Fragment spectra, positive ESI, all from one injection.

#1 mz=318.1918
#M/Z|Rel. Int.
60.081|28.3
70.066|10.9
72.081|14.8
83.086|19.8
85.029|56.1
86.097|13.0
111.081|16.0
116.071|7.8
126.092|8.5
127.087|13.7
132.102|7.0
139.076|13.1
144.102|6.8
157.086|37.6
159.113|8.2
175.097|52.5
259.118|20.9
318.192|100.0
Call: acylcarnitine; CAR 8:1;O2; C15H27NO6; [M+H]+. Only the carbons, unsaturation and extra oxygens of the chain are known. Retention 130 s.
Fragment ions: 318.192 C15H28NO6+ (precursor); 259.118 C12H19O6+ loss of C3H9N; 175.097 C8H15O4+; 157.086 C8H13O3+; 144.102 C7H14NO2+; 139.076 C8H11O2+; 132.102 C6H14NO2+; 126.092 C7H12NO+; 116.071 C5H10NO2+; 111.081 C7H11O+; 86.097 C5H12N+; 85.029 C4H5O2+; 83.086 C6H11+; 72.081 C4H10N+; 70.066 C4H8N+; 60.081 C3H10N+

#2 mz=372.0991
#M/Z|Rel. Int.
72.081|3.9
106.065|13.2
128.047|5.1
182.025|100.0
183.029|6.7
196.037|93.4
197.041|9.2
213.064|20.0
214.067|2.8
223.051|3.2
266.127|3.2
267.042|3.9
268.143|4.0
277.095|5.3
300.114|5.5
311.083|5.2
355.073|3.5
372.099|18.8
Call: Ampicillin, C16H19N3O4S, [M+Na]+, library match (level 2). SMILES CC1(C)SC2C(NC(=O)C(N)c3ccccc3)C(=O)N2C1C(=O)O. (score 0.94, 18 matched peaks). Retention 127 s.
Fragment ions: 372.099 C16H19N3NaO4S+ (precursor); 355.073 C16H16N2NaO4S+ loss of NH3; 311.083 C15H16N2NaO2S+ loss of CH3NO2; 300.114 C14H19N3NaOS+ loss of C2O3; 277.095 C15H14N2NaO2+ loss of CH5NO2S; 268.143 C14H19N3NaO+; 267.042 C9H12N2NaO4S+; 266.127 C14H17N3NaO+; 213.064 C10H10N2NaO2+; 196.037 C10H7NNaO2+; 128.047 C7H7NNa+; 106.065 C7H8N+ from *C(N)c1ccccc1

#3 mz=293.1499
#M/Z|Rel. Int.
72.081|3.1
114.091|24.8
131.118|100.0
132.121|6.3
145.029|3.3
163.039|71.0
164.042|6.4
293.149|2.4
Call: Ion C15H21N2O4+, likely [M+H]+ of C15H20N2O4; structure open. Retention 138 s.
Fragment ions: 293.149 C15H21N2O4+ (precursor); 163.039 C9H7O3+; 131.118 C6H15N2O+; 114.091 C6H12NO+
Candidates for C15H20N2O4 [M+H]+, with the chance of each: N-(4-acetamidobutyl)-3-(3,4-dihydroxyphenyl)prop-2-enamide, CC(=O)NCCCCNC(=O)C=Cc1ccc(O)c(O)c1 (in silico), p=18%; other, p=82%

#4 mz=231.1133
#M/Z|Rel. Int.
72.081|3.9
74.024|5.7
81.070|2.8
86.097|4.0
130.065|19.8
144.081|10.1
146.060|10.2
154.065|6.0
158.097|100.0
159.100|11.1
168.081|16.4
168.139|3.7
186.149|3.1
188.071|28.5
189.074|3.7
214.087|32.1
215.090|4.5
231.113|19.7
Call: C13H14N2O2, seen as [M+H]+. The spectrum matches Tetrahydroharman-3-carboxylic acid, c1ccc2[nH]c3c(c2c1)CC(C(=O)O)NC3C (MSI level 2). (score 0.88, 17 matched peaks). Retention 133 s.
Fragment ions: 231.113 C13H15N2O2+ (precursor); 214.087 C13H12NO2+ loss of NH3; 188.071 C11H10NO2+ loss of C2H5N; 168.081 C12H10N+ loss of CH5NO2; 158.097 C11H12N+ loss of C2H3NO2; 154.065 C11H8N+ loss of C2H7NO2; 146.060 C9H8NO+ loss of C4H7NO; 144.081 C10H10N+ loss of C3H5NO2; 130.065 C9H8N+ indolylmethyl (quinolinium); 74.024 C2H4NO2+

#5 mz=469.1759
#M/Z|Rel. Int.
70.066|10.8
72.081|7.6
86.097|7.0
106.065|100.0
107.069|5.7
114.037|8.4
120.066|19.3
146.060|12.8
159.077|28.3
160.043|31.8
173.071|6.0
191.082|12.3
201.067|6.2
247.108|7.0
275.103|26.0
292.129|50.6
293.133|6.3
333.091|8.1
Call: Ion C20H29N4O7S+, likely [M+H]+ of C20H28N4O7S; structure open. Retention 129 s.
Fragment ions: 333.091 C16H17N2O4S+; 292.129 C14H18N3O4+; 247.108 C13H15N2O3+; 201.067 C11H9N2O2+; 191.082 C10H11N2O2+; 173.071 C10H9N2O+; 160.043 C6H10NO2S+; 159.077 C6H11N2O3+; 146.060 C9H8NO+; 120.066 C4H10NO3+; 114.037 C5H8NS+; 106.065 C7H8N+; 86.097 C5H12N+; 72.081 C4H10N+; 70.066 C4H8N+
Candidates for C20H28N4O7S [M+H]+, with the chance of each: CC(O)C(NC(=O)C(NC(=O)C(N)c1ccccc1)C1NC(C(=O)O)C(C)(C)S1)C(=O)O (in silico), p=22%; other, p=78%

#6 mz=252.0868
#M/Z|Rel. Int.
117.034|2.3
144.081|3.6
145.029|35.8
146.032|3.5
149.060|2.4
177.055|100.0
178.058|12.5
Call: The ion is C12H14NO5+. Retention 139 s.
Fragment ions: 177.055 C10H9O3+ loss of C2H5NO2; 145.029 C9H5O2+

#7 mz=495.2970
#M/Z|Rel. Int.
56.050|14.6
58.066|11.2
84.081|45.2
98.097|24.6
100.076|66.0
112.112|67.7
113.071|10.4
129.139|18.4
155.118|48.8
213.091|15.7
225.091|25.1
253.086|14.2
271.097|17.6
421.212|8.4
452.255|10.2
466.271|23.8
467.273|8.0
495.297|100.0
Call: Ion C28H39N4O4+, likely [M+H]+ of C28H38N4O4; structure open. Retention 136 s.
Fragment ions: 495.297 C28H39N4O4+ (precursor); 466.271 C27H36N3O4+ loss of CH3N; 452.255 C26H34N3O4+ loss of C2H5N; 421.212 C25H29N2O4+ loss of C3H10N2; 271.097 C16H15O4+; 253.086 C16H13O3+; 225.091 C15H13O2+; 213.091 C14H13O2+; 155.118 C8H15N2O+; 129.139 C7H17N2+; 113.071 C5H9N2O+; 112.112 C7H14N+; 100.076 C5H10NO+; 98.097 C6H12N+; 84.081 C5H10N+; 58.066 C3H8N+; 56.050 C3H6N+
Candidates for C28H38N4O4 [M+H]+, with the chance of each: O=C1CC2NCCCNCCCCN(CCCN1)C(=O)CCc1ccc(O)c(c1)Oc1ccc2cc1 (in silico), p=17%; O=C1CC2NCCCNCCCCN(CCCN1)C(=O)C(Cc1ccc(O)cc1)c1cc2ccc1O (in silico), p=3%; other, p=80%

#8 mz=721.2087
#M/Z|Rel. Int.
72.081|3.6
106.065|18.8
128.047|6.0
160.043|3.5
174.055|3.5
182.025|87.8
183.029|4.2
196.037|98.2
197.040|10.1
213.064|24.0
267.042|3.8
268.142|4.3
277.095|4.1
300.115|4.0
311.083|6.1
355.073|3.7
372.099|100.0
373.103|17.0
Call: The ion is C32H38N6NaO8S2+. Retention 128 s.
Fragment ions: 268.142 C14H19N3NaO+; 213.064 C10H10N2NaO2+; 196.037 C10H7NNaO2+; 128.047 C7H7NNa+; 106.065 C7H8N+

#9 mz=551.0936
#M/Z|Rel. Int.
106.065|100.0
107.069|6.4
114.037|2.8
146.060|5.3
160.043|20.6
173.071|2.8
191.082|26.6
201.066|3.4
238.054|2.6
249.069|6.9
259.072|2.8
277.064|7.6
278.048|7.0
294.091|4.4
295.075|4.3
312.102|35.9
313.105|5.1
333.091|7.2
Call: Not annotated. Retention 136 s.

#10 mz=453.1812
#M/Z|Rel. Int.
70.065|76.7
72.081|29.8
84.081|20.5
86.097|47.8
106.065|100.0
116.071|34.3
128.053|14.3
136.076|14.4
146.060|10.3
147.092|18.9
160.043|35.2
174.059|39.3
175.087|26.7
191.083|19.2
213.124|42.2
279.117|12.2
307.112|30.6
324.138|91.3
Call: Ion C20H29N4O6S+, likely [M+H]+ of C20H28N4O6S; structure open. Retention 135 s.
Fragment ions: 324.138 C15H22N3O3S+; 307.112 C15H19N2O3S+; 279.117 C14H19N2O2S+; 213.124 C10H17N2O3+; 191.083 C10H11N2O2+; 175.087 C10H11N2O+; 174.059 C7H12NO2S+; 160.043 C6H10NO2S+; 147.092 C9H11N2+; 146.060 C9H8NO+; 136.076 C8H10NO+; 128.053 C6H10NS+; 116.071 C5H10NO2+; 106.065 C7H8N+; 86.097 C5H12N+; 84.081 C5H10N+; 72.081 C4H10N+; 70.065 C4H8N+
Candidates for C20H28N4O6S [M+H]+, with the chance of each: CC1(C)SC(CNC(=O)C(NC(=O)CCC(N)C(=O)O)c2ccccc2)NC1C(=O)O (in silico), p=17%; other, p=83%

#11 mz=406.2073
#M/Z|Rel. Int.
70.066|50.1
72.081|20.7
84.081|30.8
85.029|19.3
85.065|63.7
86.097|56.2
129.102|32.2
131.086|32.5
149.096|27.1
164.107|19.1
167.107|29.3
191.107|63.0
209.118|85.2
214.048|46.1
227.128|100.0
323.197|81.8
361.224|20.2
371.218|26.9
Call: The ion is C18H32NO9+. Retention 136 s.
Fragment ions: 227.128 C12H19O4+; 214.048 C9H10O6+•; 209.118 C12H17O3+; 191.107 C12H15O2+; 167.107 C10H15O2+; 164.107 C10H14NO+; 149.096 C10H13O+; 131.086 C10H11+; 85.065 C5H9O+; 85.029 C4H5O2+

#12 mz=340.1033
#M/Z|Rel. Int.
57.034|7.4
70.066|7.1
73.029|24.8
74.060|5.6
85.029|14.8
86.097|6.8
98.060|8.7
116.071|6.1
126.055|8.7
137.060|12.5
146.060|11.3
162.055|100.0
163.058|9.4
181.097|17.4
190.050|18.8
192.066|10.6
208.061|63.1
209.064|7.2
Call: The ion is C15H18NO8+. Retention 132 s.
Fragment ions: 208.061 C10H10NO4+; 192.066 C10H10NO3+; 190.050 C10H8NO3+; 162.055 C9H8NO2+; 146.060 C9H8NO+; 137.060 C8H9O2+; 126.055 C6H8NO2+; 116.071 C5H10NO2+; 98.060 C5H8NO+; 86.097 C5H12N+; 85.029 C4H5O2+; 74.060 C3H8NO+; 73.029 C3H5O2+; 70.066 C4H8N+; 57.034 C3H5O+

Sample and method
Organism or sample type: Mus musculus
Instrument: Q Exactive
This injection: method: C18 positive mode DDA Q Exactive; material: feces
Dataset: Maternal Infant Mouse Antibiotics
Repository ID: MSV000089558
